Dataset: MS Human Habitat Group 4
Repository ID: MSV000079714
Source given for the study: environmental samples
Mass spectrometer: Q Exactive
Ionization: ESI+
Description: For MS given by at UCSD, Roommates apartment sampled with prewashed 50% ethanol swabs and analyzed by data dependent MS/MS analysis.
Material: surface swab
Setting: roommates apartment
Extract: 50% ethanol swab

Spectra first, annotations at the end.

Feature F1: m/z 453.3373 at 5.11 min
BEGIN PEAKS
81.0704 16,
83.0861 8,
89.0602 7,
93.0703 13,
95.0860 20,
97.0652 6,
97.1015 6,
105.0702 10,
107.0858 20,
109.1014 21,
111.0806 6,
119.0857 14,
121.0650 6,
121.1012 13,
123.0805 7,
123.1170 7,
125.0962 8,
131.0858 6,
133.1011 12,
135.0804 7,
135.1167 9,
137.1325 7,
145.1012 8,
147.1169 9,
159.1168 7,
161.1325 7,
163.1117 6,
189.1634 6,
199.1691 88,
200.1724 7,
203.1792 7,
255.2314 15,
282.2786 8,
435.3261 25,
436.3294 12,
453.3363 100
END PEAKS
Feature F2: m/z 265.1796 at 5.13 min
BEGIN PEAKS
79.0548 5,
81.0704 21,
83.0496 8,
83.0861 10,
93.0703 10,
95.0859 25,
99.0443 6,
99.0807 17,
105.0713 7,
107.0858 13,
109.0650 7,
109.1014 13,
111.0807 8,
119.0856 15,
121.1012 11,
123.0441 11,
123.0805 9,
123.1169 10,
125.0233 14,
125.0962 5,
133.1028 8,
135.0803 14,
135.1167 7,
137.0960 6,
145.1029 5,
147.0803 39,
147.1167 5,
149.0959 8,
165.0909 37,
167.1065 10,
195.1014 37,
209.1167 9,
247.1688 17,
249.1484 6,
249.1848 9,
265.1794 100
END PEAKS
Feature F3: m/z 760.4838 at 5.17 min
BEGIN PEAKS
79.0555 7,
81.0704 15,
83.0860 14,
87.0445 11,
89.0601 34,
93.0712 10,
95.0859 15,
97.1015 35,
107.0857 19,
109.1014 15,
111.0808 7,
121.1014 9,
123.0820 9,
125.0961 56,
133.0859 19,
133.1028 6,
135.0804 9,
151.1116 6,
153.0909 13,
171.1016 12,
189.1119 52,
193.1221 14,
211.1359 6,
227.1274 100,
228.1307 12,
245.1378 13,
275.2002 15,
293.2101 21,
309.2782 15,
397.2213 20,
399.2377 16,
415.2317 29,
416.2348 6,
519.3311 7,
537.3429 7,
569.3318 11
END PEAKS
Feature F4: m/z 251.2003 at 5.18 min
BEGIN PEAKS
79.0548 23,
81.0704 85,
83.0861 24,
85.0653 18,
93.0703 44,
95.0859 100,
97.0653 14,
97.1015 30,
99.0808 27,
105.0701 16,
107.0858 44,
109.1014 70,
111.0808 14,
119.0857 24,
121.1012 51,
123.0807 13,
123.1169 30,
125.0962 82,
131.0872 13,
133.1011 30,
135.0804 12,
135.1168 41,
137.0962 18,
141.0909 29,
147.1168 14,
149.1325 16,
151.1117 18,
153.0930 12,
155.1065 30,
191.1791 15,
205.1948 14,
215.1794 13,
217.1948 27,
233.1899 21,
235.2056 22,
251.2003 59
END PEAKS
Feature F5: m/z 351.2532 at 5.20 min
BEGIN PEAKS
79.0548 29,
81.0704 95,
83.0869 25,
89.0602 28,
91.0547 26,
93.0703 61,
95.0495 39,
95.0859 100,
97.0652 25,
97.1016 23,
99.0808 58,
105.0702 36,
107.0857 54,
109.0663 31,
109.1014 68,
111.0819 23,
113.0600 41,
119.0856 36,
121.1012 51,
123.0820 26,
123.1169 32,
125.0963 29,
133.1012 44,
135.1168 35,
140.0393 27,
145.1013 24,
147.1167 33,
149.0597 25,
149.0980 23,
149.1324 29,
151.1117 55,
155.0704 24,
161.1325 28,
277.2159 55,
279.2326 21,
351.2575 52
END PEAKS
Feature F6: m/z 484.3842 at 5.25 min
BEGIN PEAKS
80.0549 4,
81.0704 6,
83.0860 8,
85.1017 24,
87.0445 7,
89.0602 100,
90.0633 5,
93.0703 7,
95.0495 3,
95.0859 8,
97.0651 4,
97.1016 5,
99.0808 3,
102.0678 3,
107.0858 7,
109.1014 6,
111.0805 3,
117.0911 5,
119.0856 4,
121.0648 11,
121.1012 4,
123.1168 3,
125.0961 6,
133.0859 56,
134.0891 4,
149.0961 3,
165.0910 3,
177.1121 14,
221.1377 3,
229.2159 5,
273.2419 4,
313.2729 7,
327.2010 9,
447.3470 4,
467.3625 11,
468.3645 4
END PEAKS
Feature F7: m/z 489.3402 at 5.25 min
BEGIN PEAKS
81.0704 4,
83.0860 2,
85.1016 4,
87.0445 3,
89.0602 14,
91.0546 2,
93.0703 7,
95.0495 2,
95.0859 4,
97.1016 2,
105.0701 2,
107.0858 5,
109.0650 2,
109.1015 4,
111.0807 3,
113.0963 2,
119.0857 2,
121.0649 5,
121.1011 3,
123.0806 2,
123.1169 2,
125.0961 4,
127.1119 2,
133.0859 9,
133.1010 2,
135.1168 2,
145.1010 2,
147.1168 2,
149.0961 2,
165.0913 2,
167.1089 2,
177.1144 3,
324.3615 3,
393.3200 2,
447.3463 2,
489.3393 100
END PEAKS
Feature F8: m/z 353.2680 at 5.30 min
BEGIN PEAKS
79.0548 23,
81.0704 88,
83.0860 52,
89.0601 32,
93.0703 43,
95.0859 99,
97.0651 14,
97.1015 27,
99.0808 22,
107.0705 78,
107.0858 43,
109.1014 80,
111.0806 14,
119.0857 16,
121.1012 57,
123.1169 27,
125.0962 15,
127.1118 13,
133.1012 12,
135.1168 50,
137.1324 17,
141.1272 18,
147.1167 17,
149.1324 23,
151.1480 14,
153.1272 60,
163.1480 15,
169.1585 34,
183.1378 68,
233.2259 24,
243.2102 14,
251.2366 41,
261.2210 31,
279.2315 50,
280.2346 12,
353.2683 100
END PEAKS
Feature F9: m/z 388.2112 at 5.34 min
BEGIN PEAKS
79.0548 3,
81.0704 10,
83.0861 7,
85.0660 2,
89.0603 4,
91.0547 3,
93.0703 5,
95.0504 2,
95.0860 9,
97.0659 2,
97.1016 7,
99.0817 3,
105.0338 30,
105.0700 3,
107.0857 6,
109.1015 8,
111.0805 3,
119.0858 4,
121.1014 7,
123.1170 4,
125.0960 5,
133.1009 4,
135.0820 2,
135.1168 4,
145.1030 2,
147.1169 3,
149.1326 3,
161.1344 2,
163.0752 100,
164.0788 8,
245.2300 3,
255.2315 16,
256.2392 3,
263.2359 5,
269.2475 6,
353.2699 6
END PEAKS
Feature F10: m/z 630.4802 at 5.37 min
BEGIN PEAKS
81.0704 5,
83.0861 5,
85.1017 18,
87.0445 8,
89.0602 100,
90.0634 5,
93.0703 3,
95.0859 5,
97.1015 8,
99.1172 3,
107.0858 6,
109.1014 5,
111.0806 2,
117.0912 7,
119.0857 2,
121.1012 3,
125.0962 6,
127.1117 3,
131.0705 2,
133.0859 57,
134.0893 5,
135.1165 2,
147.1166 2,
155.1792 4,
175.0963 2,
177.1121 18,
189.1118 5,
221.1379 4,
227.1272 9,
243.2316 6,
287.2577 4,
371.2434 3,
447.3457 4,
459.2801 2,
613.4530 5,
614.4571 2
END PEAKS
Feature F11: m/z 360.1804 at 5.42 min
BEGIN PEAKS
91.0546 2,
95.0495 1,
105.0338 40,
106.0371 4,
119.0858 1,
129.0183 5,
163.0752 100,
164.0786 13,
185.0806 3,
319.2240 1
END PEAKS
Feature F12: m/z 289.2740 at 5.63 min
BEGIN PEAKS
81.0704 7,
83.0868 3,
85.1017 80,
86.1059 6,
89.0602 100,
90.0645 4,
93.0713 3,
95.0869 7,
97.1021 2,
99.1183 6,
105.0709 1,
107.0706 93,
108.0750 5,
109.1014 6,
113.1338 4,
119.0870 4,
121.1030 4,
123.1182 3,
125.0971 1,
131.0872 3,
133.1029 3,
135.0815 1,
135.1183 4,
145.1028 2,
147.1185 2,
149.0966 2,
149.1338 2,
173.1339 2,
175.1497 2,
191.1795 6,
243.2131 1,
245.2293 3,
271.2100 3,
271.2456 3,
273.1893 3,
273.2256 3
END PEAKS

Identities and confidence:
F1 (453.3373): Ion formula C30H45O3+; adduct and structure open.
Annotated peaks: 81.0704: C6H9+; 83.0861: C6H11+; 93.0703: C7H9+; 95.0860: C7H11+; 97.0652: C6H9O+; 97.1015: C7H13+; 105.0702: C8H9+; 107.0858: C8H11+; 109.1014: C8H13+; 111.0806: C7H11O+; 119.0857: C9H11+; 121.0650: C8H9O+; 121.1012: C9H13+; 123.1170: C9H15+; 131.0858: C10H11+; 133.1011: C10H13+; 135.0804: C9H11O+; 135.1167: C10H15+; 137.1325: C10H17+; 145.1012: C11H13+; 147.1169: C11H15+; 159.1168: C12H15+; 161.1325: C12H17+; 163.1117: C11H15O+; 189.1634: C14H21+; 199.1691: C12H23O2+; 203.1792: C15H23+; 255.2314: C16H31O2+ (loss of C14H14O); 435.3261: C30H43O2+ (loss of H2O); 453.3363: C30H45O3+ precursor
F2 (265.1796): Ion formula C16H25O3+; adduct and structure open.
Annotated peaks: 79.0548: C6H7+ (loss of C10H18O3); 81.0704: C6H9+ (loss of C10H16O3); 83.0496: C5H7O+ (loss of C11H18O2); 83.0861: C6H11+ (loss of C10H14O3); 93.0703: C7H9+ (loss of C9H16O3); 95.0859: C7H11+ (loss of C9H14O3); 99.0443: C5H7O2+ (loss of C11H18O); 99.0807: C6H11O+ (loss of C10H14O2); 107.0858: C8H11+ (loss of C8H14O3); 109.0650: C7H9O+ (loss of C9H16O2); 109.1014: C8H13+ (loss of C8H12O3); 111.0807: C7H11O+ (loss of C9H14O2); 119.0856: C9H11+ (loss of C7H14O3); 121.1012: C9H13+ (loss of C7H12O3); 123.0441: C7H7O2+ (loss of C9H18O); 123.1169: C9H15+ (loss of C7H10O3); 125.0233: C6H5O3+ (loss of C10H20); 135.0803: C9H11O+ (loss of C7H14O2); 135.1167: C10H15+ (loss of C6H10O3); 137.0960: C9H13O+ (loss of C7H12O2); 147.0803: C10H11O+ (loss of C6H14O2); 147.1167: C11H15+ (loss of C5H10O3); 149.0959: C10H13O+ (loss of C6H12O2); 165.0909: C10H13O2+ (loss of C6H12O); 167.1065: C10H15O2+ (loss of C6H10O); 195.1014: C11H15O3+ (loss of C5H10); 209.1167: C12H17O3+ (loss of C4H8); 247.1688: C16H23O2+ (loss of H2O); 249.1484: C15H21O3+ (loss of CH4); 265.1794: C16H25O3+ precursor
F3 (760.4838): Ion C39H70NO13+, likely [M+NH4]+ of C39H66O13; structure open.
Annotated peaks: 81.0704: C6H9+; 83.0860: C6H11+; 87.0445: C4H7O2+; 89.0601: C4H9O2+; 95.0859: C7H11+; 97.1015: C7H13+; 107.0857: C8H11+; 109.1014: C8H13+; 111.0808: C7H11O+; 121.1014: C9H13+; 133.0859: C6H13O3+; 135.0804: C9H11O+; 151.1116: C10H15O+; 153.0909: C9H13O2+; 171.1016: C9H15O3+; 189.1119: C9H17O4+; 193.1221: C12H17O2+; 227.1274: C12H19O4+; 245.1378: C12H21O5+; 275.2002: C18H27O2+; 309.2782: C20H37O2+; 397.2213: C21H33O7+; 399.2377: C21H35O7+; 415.2317: C21H35O8+; 537.3429: C30H49O8+; 569.3318: C30H49O10+ (loss of C9H21NO3)
F4 (251.2003): Ion formula C16H27O2+; adduct and structure open.
Annotated peaks: 79.0548: C6H7+ (loss of C10H20O2); 81.0704: C6H9+ (loss of C10H18O2); 83.0861: C6H11+ (loss of C10H16O2); 85.0653: C5H9O+ (loss of C11H18O); 93.0703: C7H9+ (loss of C9H18O2); 95.0859: C7H11+ (loss of C9H16O2); 97.0653: C6H9O+ (loss of C10H18O); 97.1015: C7H13+ (loss of C9H14O2); 99.0808: C6H11O+ (loss of C10H16O); 105.0701: C8H9+ (loss of C8H18O2); 107.0858: C8H11+ (loss of C8H16O2); 109.1014: C8H13+ (loss of C8H14O2); 111.0808: C7H11O+ (loss of C9H16O); 119.0857: C9H11+ (loss of C7H16O2); 121.1012: C9H13+ (loss of C7H14O2); 123.1169: C9H15+ (loss of C7H12O2); 133.1011: C10H13+ (loss of C6H14O2); 135.0804: C9H11O+ (loss of C7H16O); 135.1168: C10H15+ (loss of C6H12O2); 137.0962: C9H13O+ (loss of C7H14O); 141.0909: C8H13O2+ (loss of C8H14); 147.1168: C11H15+ (loss of C5H12O2); 149.1325: C11H17+ (loss of C5H10O2); 151.1117: C10H15O+ (loss of C6H12O); 155.1065: C9H15O2+ (loss of C7H12); 191.1791: C14H23+ (loss of C2H4O2); 205.1948: C15H25+ (loss of CH2O2); 215.1794: C16H23+ (loss of 2 H2O); 233.1899: C16H25O+ (loss of H2O); 251.2003: C16H27O2+ precursor
F5 (351.2532): Ion formula C21H35O4+; adduct and structure open.
Annotated peaks: 79.0548: C6H7+; 81.0704: C6H9+; 91.0547: C7H7+; 93.0703: C7H9+; 95.0495: C6H7O+; 95.0859: C7H11+; 97.0652: C6H9O+; 97.1016: C7H13+; 99.0808: C6H11O+; 105.0702: C8H9+; 107.0857: C8H11+; 109.1014: C8H13+; 113.0600: C6H9O2+; 119.0856: C9H11+; 121.1012: C9H13+; 123.1169: C9H15+; 133.1012: C10H13+; 135.1168: C10H15+; 145.1013: C11H13+; 147.1167: C11H15+; 149.0597: C9H9O2+; 149.1324: C11H17+; 151.1117: C10H15O+; 155.0704: C8H11O3+ (loss of C13H24O); 161.1325: C12H17+ (loss of C9H18O4); 277.2159: C18H29O2+ (loss of C3H6O2); 279.2326: C18H31O2+ (loss of C3H4O2); 351.2575: C21H35O4+ precursor
F6 (484.3842): Ion C24H54NO8+, likely [M+NH4]+ of C24H50O8; structure open. Class: Organooxygen compounds.
Annotated peaks: 81.0704: C6H9+; 83.0860: C6H11+; 85.1017: C6H13+; 87.0445: C4H7O2+; 89.0602: C4H9O2+; 93.0703: C7H9+; 95.0859: C7H11+; 97.0651: C6H9O+; 97.1016: C7H13+; 107.0858: C8H11+; 109.1014: C8H13+; 117.0911: C6H13O2+; 121.0648: C8H9O+; 121.1012: C9H13+; 133.0859: C6H13O3+; 177.1121: C8H17O4+; 229.2159: C14H29O2+; 327.2010: C14H31O8+ (loss of C10H23N)
Chance of each structure for C24H50O8 [M+NH4]+: CCCCCCCCCCOCCOCCOCCOCCOCCOCCOCCO, p=0.50; not listed, p=0.50
F7 (489.3402): Ion C24H50NaO8+, likely [M+Na]+ of C24H50O8; structure open. Class: Organooxygen compounds. Another ion of the same compound would help confirm this.
Annotated peaks: 81.0704: C6H9+; 83.0860: C6H11+; 85.1016: C6H13+; 87.0445: C4H7O2+; 89.0602: C4H9O2+; 91.0546: C7H7+; 93.0703: C7H9+; 95.0495: C6H7O+; 95.0859: C7H11+; 97.1016: C7H13+; 105.0701: C8H9+; 107.0858: C8H11+; 109.0650: C7H9O+; 109.1015: C8H13+; 111.0807: C7H11O+; 113.0963: C7H13O+; 119.0857: C9H11+; 121.0649: C8H9O+; 121.1011: C9H13+; 123.1169: C9H15+; 127.1119: C8H15O+; 133.0859: C6H13O3+; 133.1010: C10H13+; 135.1168: C10H15+; 145.1010: C11H13+; 147.1168: C11H15+; 149.0961: C10H13O+; 165.0913: C10H13O2+; 393.3200: C21H45O6+ (loss of C3H5NaO2); 489.3393: C24H50NaO8+ precursor
F8 (353.2680): Ion formula C21H37O4+; adduct and structure open.
Annotated peaks: 79.0548: C6H7+; 81.0704: C6H9+; 83.0860: C6H11+; 93.0703: C7H9+; 95.0859: C7H11+; 97.0651: C6H9O+; 97.1015: C7H13+; 99.0808: C6H11O+; 107.0705: C4H11O3+; 107.0858: C8H11+; 109.1014: C8H13+; 111.0806: C7H11O+; 119.0857: C9H11+; 121.1012: C9H13+; 123.1169: C9H15+; 127.1118: C8H15O+; 133.1012: C10H13+; 135.1168: C10H15+; 137.1324: C10H17+; 141.1272: C9H17O+; 147.1167: C11H15+; 149.1324: C11H17+; 151.1480: C11H19+; 153.1272: C10H17O+; 163.1480: C12H19+ (loss of C9H18O4); 169.1585: C11H21O+ (loss of C10H16O3); 183.1378: C11H19O2+ (loss of C10H18O2); 233.2259: C17H29+ (loss of C4H8O4); 243.2102: C18H27+ (loss of C3H10O4); 251.2366: C17H31O+ (loss of C4H6O3); 261.2210: C18H29O+ (loss of C3H8O3); 279.2315: C18H31O2+ (loss of C3H6O2); 353.2683: C21H37O4+ precursor
F9 (388.2112): Ion formula C22H30NO5+; adduct and structure open.
Annotated peaks: 81.0704: C6H9+; 83.0861: C6H11+; 93.0703: C7H9+; 95.0860: C7H11+; 97.1016: C7H13+; 105.0338: C7H5O+; 107.0857: C8H11+; 109.1015: C8H13+; 119.0858: C9H11+; 121.1014: C9H13+; 135.1168: C10H15+; 163.0752: C10H11O2+
F10 (630.4802): Ion formula probably C31H68NO11+. Class: Organooxygen compounds.
Annotated peaks: 81.0704: C6H9+; 83.0861: C6H11+; 85.1017: C6H13+; 87.0445: C4H7O2+; 89.0602: C4H9O2+; 95.0859: C7H11+; 97.1015: C7H13+; 107.0858: C8H11+; 109.1014: C8H13+; 117.0912: C6H13O2+; 133.0859: C6H13O3+; 177.1121: C8H17O4+; 189.1118: C9H17O4+; 227.1272: C12H19O4+; 243.2316: C15H31O2+; 613.4530: C31H65O11+ (loss of NH3)
Chance of each structure for C31H64O11 [M+NH4]+: CCCCCCCCCCCOCCOCCOCCOCCOCCOCCOCCOCCOCCOCCO, p=0.30; CCCCCCCCCCOCC(C)OCCOCCOCCOCCOCCOCCOCCOCCOCCO (in silico), p=0.04; not listed, p=0.66
F11 (360.1804): Ion formula C20H26NO5+; adduct and structure open. Class: Benzene and substituted derivatives.
Annotated peaks: 105.0338: C7H5O+; 129.0183: C5H5O4+; 163.0752: C10H11O2+ (loss of C10H15NO3)
F12 (289.2740): Ion C17H37O3+, likely [M+H]+ of C17H36O3; structure open.
Annotated peaks: 81.0704: C6H9+; 85.1017: C6H13+; 107.0706: C4H11O3+ (loss of C13H26); 109.1014: C8H13+ (loss of C9H24O3); 191.1795: C14H23+ (loss of C3H14O3)
Chance of each structure for C17H36O3 [M+H]+: 2-(2-tridecoxyethoxy)ethanol, CCCCCCCCCCCCCOCCOCCO, p=0.10; not listed, p=0.90
